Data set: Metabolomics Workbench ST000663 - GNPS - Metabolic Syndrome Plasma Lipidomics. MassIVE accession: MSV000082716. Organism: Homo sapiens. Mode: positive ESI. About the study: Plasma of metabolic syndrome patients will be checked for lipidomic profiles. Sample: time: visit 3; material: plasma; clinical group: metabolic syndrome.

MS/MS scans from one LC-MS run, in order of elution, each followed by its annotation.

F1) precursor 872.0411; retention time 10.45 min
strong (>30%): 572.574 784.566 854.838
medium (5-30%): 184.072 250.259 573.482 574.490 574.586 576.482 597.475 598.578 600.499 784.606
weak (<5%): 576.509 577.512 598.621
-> No confident match or formula.

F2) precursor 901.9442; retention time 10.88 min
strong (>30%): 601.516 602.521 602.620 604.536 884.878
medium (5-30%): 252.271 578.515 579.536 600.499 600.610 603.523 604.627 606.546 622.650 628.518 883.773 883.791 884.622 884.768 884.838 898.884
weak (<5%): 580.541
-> No confident match or formula.
